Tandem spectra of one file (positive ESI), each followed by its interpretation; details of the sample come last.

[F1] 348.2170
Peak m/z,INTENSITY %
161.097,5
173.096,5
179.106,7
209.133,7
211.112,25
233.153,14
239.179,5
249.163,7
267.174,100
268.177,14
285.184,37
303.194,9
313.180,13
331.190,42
C20H30NO4+; most likely C20H26O4 as [M+NH4]+. No structure assigned. Eluted at 3.8 min.
Annotated peaks: 161.097 C11H13O+ (loss of C9H17NO3); 173.096 C12H13O+ (loss of C8H17NO3); 179.106 C11H15O2+ (loss of C9H15NO2); 233.153 C15H21O2+ (loss of C5H9NO2); 239.179 C18H23+ (loss of C2H7NO4); 249.163 C19H21+ (loss of CH9NO4); 267.174 C19H23O+ (loss of CH7NO3); 285.184 C19H25O2+ (loss of CH5NO2); 303.194 C19H27O3+ (loss of CH3NO); 313.180 C20H25O3+ (loss of H2O + NH3); 331.190 C20H27O4+ (loss of NH3)
Structure candidates for C20H26O4 [M+NH4]+, most likely first: C=C(CO)c1ccc2c(c1)C(O)CC1C(C)(C(=O)O)CCCC21C (7%); 15-Hydroxy-7-oxodehydroabietic acid, CC(C)(O)c1ccc2c(c1)C(=O)CC1C(C)(C(=O)O)CCCC21C (3%); other (90%)

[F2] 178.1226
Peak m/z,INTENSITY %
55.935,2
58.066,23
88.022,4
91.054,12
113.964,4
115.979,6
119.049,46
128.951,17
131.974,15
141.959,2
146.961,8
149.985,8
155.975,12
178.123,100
Ion formula C11H16NO+; adduct and structure open. Eluted at 4.1 min.
Annotated peaks: 58.066 C3H8N+ (loss of C8H8O); 91.054 C7H7+ (loss of C4H9NO); 119.049 C8H7O+ (loss of C3H9N); 178.123 precursor
Structure candidates for C11H16NO [M]+, most likely first: (2-formylphenyl)methyl-trimethylazanium, C[N+](C)(C)Cc1ccccc1C=O (30%); (3-formylphenyl)methyl-trimethylazanium, C[N+](C)(C)Cc1cccc(C=O)c1 (27%); trimethyl(phenacyl)azanium, C[N+](C)(C)CC(=O)c1ccccc1 (10%); (4-formylphenyl)methyl-trimethylazanium, C[N+](C)(C)Cc1ccc(C=O)cc1 (8%); other (25%)

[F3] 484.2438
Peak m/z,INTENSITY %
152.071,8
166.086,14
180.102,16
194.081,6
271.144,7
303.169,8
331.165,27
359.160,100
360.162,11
C26H34N3O6+; most likely C26H33N3O6 as [M+H]+. No structure assigned. Likely class: Tetrapyrroles and derivatives. Eluted at 4.2 min.
Annotated peaks: 152.071 C8H10NO2+; 166.086 C9H12NO2+; 180.102 C10H14NO2+; 194.081 C10H12NO3+; 271.144 C16H19N2O2+; 331.165 C18H23N2O4+ (loss of C8H11NO2); 359.160 C19H23N2O5+ (loss of C7H11NO)

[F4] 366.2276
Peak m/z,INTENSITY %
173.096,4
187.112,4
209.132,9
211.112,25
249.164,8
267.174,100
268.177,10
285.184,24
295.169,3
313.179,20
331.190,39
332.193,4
C20H32NO5+; most likely C20H28O5 as [M+NH4]+. No structure assigned. Likely class: Prenol lipids. Eluted at 3.8 min.
Annotated peaks: 173.096 C12H13O+ (loss of C8H19NO4); 249.164 C19H21+ (loss of CH11NO5); 267.174 C19H23O+ (loss of CH9NO4); 285.184 C19H25O2+ (loss of CH7NO3); 313.179 C20H25O3+ (loss of 2 H2O + NH3); 331.190 C20H27O4+ (loss of H2O + NH3)

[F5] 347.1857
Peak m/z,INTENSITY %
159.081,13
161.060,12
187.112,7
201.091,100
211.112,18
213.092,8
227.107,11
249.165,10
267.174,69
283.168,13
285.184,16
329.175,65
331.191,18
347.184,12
Ion formula C20H27O5+; adduct and structure open. Eluted at 4.0 min.
Annotated peaks: 159.081 C11H11O+ (loss of C9H16O4); 161.060 C10H9O2+ (loss of C10H18O3); 187.112 C13H15O+ (loss of C7H12O4); 201.091 C13H13O2+ (loss of C7H14O3); 211.112 C15H15O+ (loss of C5H12O4); 213.092 C14H13O2+ (loss of C6H14O3); 227.107 C15H15O2+ (loss of C5H12O3); 249.165 C19H21+ (loss of CH6O5); 267.174 C19H23O+ (loss of CH4O4); 283.168 C19H23O2+ (loss of CH2O2 + H2O); 285.184 C19H25O2+ (loss of CH2O3); 329.175 C20H25O4+ (loss of H2O); 347.184 precursor

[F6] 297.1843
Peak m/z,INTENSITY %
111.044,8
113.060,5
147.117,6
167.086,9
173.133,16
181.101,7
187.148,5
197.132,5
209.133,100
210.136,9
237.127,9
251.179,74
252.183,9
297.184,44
C20H25O2+; most likely C20H24O2 as [M+H]+. No structure assigned. Eluted at 4.1 min.
Annotated peaks: 111.044 C6H7O2+ (loss of C14H18); 113.060 C6H9O2+ (loss of C14H16); 147.117 C11H15+ (loss of C9H10O2); 167.086 C13H11+ (loss of C7H14O2); 173.133 C13H17+ (loss of C7H8O2); 181.101 C14H13+ (loss of C6H12O2); 187.148 C14H19+ (loss of C6H6O2); 197.132 C15H17+ (loss of C5H8O2); 209.133 C16H17+ (loss of C4H8O2); 237.127 C17H17O+ (loss of C3H8O); 251.179 C19H23+ (loss of CH2O2); 297.184 precursor
Structure candidates for C20H24O2 [M+H]+, most likely first: CC(C)c1ccc2c(c1)CCC1C3=C(CCC21C)C(=O)OC3 (44%); other (56%)

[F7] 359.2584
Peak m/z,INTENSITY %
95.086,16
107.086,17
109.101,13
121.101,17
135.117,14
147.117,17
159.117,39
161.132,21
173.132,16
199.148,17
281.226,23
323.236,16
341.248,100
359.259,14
Ion formula C23H35O3+; adduct and structure open. Likely class: Steroids and steroid derivatives. Eluted at 4.2 min.
Annotated peaks: 95.086 C7H11+; 107.086 C8H11+; 109.101 C8H13+; 121.101 C9H13+; 135.117 C10H15+; 147.117 C11H15+; 159.117 C12H15+; 161.132 C12H17+ (loss of C11H18O3); 173.132 C13H17+ (loss of C10H18O3); 199.148 C15H19+ (loss of C8H16O3); 281.226 C21H29+ (loss of C2H6O3); 323.236 C23H31O+ (loss of 2 H2O); 341.248 C23H33O2+ (loss of H2O); 359.259 precursor

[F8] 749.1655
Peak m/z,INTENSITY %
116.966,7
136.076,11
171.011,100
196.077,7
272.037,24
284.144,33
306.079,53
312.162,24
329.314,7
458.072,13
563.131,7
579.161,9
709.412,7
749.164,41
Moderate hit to Acid Blue 9, CCN(Cc1cccc(S(=O)(=O)[O-])c1)c1ccc(C(=C2C=CC(=[N+](CC)Cc3cccc(S(=O)(=O)O)c3)C=C2)c2ccccc2S(=O)(=O)O)cc1; C37H36N2O9S3 as [M+H]+. The formula is firmer than the structure. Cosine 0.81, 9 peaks. Eluted at 4.0 min.
Annotated peaks: 136.076 C8H10NO+; 171.011 C7H7O3S+; 272.037 C14H10NO3S+; 284.144 C21H18N+; 306.079 C15H16NO4S+; 563.131 C29H27N2O6S2+ (loss of C8H10O3S); 749.164 precursor

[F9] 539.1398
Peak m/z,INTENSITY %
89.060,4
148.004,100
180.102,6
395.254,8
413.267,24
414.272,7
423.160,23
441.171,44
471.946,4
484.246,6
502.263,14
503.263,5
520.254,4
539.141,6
No confident match or formula. Eluted at 4.2 min.

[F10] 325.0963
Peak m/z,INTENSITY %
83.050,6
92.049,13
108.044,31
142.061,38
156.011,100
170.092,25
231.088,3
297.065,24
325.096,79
C13H17N4O4S+; most likely C13H16N4O4S as [M+H]+. No structure assigned. Likely class: Benzene and substituted derivatives. Eluted at 4.1 min.
Annotated peaks: 83.050 C5H7O+; 92.049 C6H6N+; 108.044 C6H6NO+; 142.061 C5H8N3O2+ (loss of C8H9NO2S); 156.011 C6H6NO2S+ (loss of C7H11N3O2); 170.092 C7H12N3O2+ (loss of C6H5NO2S); 297.065 C11H13N4O4S+ (loss of C2H4); 325.096 precursor
Structure candidates for C13H16N4O4S [M+H]+, most likely first: CCOc1nc(NS(=O)(=O)c2ccc(N)cc2)cc(OC)n1 (in silico) (9%); CCOc1cc(NS(=O)(=O)c2ccc(N)cc2)nc(OC)n1 (in silico) (5%); CCOc1cc(OC)nc(NS(=O)(=O)c2ccc(N)cc2)n1 (in silico) (3%); other (83%)

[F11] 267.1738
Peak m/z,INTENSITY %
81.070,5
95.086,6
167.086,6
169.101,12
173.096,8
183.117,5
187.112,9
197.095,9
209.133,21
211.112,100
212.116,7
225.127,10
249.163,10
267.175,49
Ion formula C19H23O+; adduct and structure open. Eluted at 3.8 min.
Annotated peaks: 81.070 C6H9+ (loss of C13H14O); 95.086 C7H11+ (loss of C12H12O); 167.086 C13H11+ (loss of C6H12O); 169.101 C13H13+ (loss of C6H10O); 173.096 C12H13O+ (loss of C7H10); 183.117 C14H15+ (loss of C5H8O); 187.112 C13H15O+ (loss of C6H8); 209.133 C16H17+ (loss of C3H6O); 211.112 C15H15O+ (loss of C4H8); 225.127 C16H17O+ (loss of C3H6); 249.163 C19H21+ (loss of H2O); 267.175 precursor

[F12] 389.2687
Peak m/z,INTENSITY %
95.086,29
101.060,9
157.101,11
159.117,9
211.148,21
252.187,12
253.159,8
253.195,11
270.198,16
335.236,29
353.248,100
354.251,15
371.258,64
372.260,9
Ion formula C24H37O4+; adduct and structure open. Likely class: Steroids and steroid derivatives. Eluted at 4.2 min.
Annotated peaks: 95.086 C7H11+; 101.060 C5H9O2+; 157.101 C12H13+; 159.117 C12H15+; 211.148 C16H19+ (loss of C8H18O4); 252.187 C19H24+•; 253.195 C19H25+ (loss of C5H12O4); 270.198 C19H26O+•; 335.236 C24H31O+ (loss of 3 H2O); 353.248 C24H33O2+ (loss of 2 H2O); 371.258 C24H35O3+ (loss of H2O)

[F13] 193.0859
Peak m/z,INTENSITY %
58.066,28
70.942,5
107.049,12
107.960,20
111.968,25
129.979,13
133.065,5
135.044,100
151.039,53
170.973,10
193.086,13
Ion formula C11H13O3+; adduct and structure open. Another ion of the same compound would help confirm this. Eluted at 3.9 min.
Annotated peaks: 107.049 C7H7O+ (loss of C4H6O2); 133.065 C9H9O+ (loss of C2H4O2); 135.044 C8H7O2+ (loss of C3H6O); 151.039 C8H7O3+ (loss of C3H6); 193.086 precursor

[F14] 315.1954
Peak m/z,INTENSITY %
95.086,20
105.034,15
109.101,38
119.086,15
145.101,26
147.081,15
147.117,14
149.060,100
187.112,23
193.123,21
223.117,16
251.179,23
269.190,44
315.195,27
Ion formula C20H27O3+; adduct and structure open. Eluted at 4.0 min.
Annotated peaks: 95.086 C7H11+; 105.034 C7H5O+; 109.101 C8H13+; 119.086 C9H11+ (loss of C11H16O3); 145.101 C11H13+ (loss of C9H14O3); 147.081 C10H11O+ (loss of C10H16O2); 147.117 C11H15+ (loss of C9H12O3); 149.060 C9H9O2+ (loss of C11H18O); 187.112 C13H15O+ (loss of C7H12O2); 193.123 C12H17O2+ (loss of C8H10O); 251.179 C19H23+ (loss of CH2O2 + H2O); 269.190 C19H25O+ (loss of CH2O2); 315.195 precursor

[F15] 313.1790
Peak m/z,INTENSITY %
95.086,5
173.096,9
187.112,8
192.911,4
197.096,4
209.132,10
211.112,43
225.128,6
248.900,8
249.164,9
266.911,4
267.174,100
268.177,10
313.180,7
Ion formula C20H25O3+; adduct and structure open. Eluted at 3.8 min.
Annotated peaks: 95.086 C7H11+; 173.096 C12H13O+ (loss of C8H12O2); 187.112 C13H15O+ (loss of C7H10O2); 197.096 C14H13O+ (loss of C6H12O2); 209.132 C16H17+ (loss of C4H8O3); 211.112 C15H15O+ (loss of C5H10O2); 225.128 C16H17O+ (loss of C4H8O2); 249.164 C19H21+ (loss of CH2O2 + H2O); 267.174 C19H23O+ (loss of CH2O2); 313.180 precursor

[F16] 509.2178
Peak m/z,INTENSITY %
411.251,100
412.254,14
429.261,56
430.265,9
C24H38NaO8S+; most likely C24H38O8S as [M+Na]+. No structure assigned. Likely class: Steroids and steroid derivatives. Eluted at 4.2 min.
Annotated peaks: 411.251 C24H36NaO4+ (loss of H2O4S); 429.261 C24H38NaO5+ (loss of SO3)
Structure candidates for C24H38O8S [M+Na]+, most likely first: CC(CCC(=O)O)C1CCC2C3C(O)CC4CC(OS(=O)(=O)O)CCC4(C)C3CC(=O)C12C (in silico) (13%); CC(CCC(=O)O)C1CCC2C3C(OS(=O)(=O)O)CC4CC(=O)CCC4(C)C3CC(O)C12C (13%); CC(CCC(=O)O)C1CCC2C3C(=O)CC4CC(O)CCC4(C)C3CC(OS(=O)(=O)O)C12C (in silico) (3%); other (71%)

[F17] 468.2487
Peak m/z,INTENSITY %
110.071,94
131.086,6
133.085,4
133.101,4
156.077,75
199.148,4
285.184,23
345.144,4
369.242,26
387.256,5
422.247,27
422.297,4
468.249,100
C26H34N3O5+; most likely C26H33N3O5 as [M+H]+. No structure assigned. Eluted at 3.9 min.
Annotated peaks: 110.071 C5H8N3+; 131.086 C10H11+; 133.101 C10H13+; 156.077 C6H10N3O2+; 199.148 C15H19+; 285.184 C19H25O2+ (loss of C7H9N3O3); 345.144 C18H21N2O5+ (loss of C8H13N); 369.242 C24H33O3+ (loss of C2HN3O2); 468.249 precursor

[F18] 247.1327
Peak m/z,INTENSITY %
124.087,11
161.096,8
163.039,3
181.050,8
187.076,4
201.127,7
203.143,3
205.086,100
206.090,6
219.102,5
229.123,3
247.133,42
Ion formula C15H19O3+; adduct and structure open. Eluted at 3.9 min.
Annotated peaks: 161.096 C11H13O+ (loss of C4H6O2); 187.076 C12H11O2+ (loss of C3H8O); 201.127 C14H17O+ (loss of CH2O2); 205.086 C12H13O3+ (loss of C3H6); 219.102 C13H15O3+ (loss of C2H4); 247.133 precursor

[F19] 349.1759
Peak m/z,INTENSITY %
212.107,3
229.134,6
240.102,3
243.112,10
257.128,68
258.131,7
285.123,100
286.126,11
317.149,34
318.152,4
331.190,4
C18H25N2O5+; most likely C18H24N2O5 as [M+H]+. No structure assigned. Eluted at 4.1 min.
Annotated peaks: 229.134 C14H17N2O+ (loss of C4H8O4); 243.112 C14H15N2O2+ (loss of C4H10O3); 257.128 C15H17N2O2+ (loss of C3H8O3); 285.123 C16H17N2O3+ (loss of C2H8O2); 317.149 C17H21N2O4+ (loss of CH4O)

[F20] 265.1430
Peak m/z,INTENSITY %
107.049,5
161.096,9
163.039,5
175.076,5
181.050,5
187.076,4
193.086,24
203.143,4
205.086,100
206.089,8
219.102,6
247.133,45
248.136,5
Ion formula C15H21O4+; adduct and structure open. Eluted at 3.9 min.
Annotated peaks: 107.049 C7H7O+ (loss of C8H14O3); 161.096 C11H13O+ (loss of C4H8O3); 163.039 C9H7O3+ (loss of C6H14O); 175.076 C11H11O2+ (loss of C4H10O2); 181.050 C9H9O4+ (loss of C6H12); 193.086 C11H13O3+ (loss of C4H8O); 205.086 C12H13O3+ (loss of C3H8O); 219.102 C13H15O3+ (loss of C2H6O); 247.133 C15H19O3+ (loss of H2O)

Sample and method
Source: Mus musculus
Instrument: Q Exactive
Preparation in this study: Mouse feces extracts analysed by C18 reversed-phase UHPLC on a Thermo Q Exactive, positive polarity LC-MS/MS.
Run details: material: feces; genotype: wild type; medium: high-fat diet
Title: SEED - Fpr1
